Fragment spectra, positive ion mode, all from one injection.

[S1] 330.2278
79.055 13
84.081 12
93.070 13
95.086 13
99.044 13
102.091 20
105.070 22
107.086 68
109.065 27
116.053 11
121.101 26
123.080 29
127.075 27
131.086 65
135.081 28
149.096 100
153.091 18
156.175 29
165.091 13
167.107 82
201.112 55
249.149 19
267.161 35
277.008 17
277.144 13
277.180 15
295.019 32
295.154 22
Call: The ion is C17H32NO5+. (p = 0.96). tR 363 s.

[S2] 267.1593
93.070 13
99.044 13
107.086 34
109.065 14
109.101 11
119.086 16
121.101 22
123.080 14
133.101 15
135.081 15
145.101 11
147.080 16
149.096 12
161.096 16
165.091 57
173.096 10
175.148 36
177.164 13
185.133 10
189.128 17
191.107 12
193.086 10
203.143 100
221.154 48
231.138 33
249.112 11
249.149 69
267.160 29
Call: Level 3: related to the [M+H]+ ion of parthenolide, C=C1C(=O)OC2C1CCC(C)=CCCC1(C)OC21, with +H2O (+18.0106 Da). (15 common, 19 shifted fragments) That gives C15H23O4+. Probably water added: a hydrated form, or a less dehydrated ion of the same compound; the site is not known. The scaffold is a hypothesis. Possibly an in-source product of S1. tR 360 s.

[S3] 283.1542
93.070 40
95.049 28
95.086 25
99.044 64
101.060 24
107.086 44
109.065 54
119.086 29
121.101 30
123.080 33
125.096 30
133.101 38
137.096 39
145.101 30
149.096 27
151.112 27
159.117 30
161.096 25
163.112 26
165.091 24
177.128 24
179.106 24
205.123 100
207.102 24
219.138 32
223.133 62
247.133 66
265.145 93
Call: Ion C15H23O5+, likely [M+H]+ of C15H22O5; structure open. (p = 0.75). tR 361 s.
Possible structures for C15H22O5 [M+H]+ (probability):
  artemisinin, CC1CCC2C(C)C(=O)OC3OC4(C)CCC1C32OO4 0.23
  CCC1C(=O)OC2OC3(C)CCC4CCCC1C42OO3 0.07
  CC1COC2OC3(C)CCC4C(C)C(=O)CC1C24OO3 0.06
  CC1CCC2CC(=O)OC3(C)OC4(C)CCC1C23OO4 0.06
  CC12CC3OC4CCC(=O)OC4CC3OC1CCCO2 0.05
  other 0.53

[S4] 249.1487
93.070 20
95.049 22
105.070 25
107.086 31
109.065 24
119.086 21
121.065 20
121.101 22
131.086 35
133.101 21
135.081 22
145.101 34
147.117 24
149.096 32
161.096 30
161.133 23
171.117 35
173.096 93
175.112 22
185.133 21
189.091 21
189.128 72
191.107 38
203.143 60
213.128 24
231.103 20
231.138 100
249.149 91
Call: The ion is C15H21O3+. (p = 1.00). tR 359 s.

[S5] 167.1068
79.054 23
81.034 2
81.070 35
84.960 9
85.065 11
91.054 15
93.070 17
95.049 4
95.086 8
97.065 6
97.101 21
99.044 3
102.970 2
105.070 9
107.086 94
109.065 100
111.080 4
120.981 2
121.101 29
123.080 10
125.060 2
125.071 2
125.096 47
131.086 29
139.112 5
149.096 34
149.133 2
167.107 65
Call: The ion is C10H15O2+. (p = 1.00). tR 359 s.

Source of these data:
Source given for the study: environmental samples
Acquired on: Q Exactive
Study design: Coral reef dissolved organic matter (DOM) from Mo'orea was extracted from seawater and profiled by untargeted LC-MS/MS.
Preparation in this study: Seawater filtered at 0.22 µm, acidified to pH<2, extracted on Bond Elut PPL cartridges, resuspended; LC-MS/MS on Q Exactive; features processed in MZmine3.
Material: seawater DOM (PPL extract)
Method: Q Exactive LC-MS/MS, PPL extract
Setting: coral reef, Mo'orea
Dataset: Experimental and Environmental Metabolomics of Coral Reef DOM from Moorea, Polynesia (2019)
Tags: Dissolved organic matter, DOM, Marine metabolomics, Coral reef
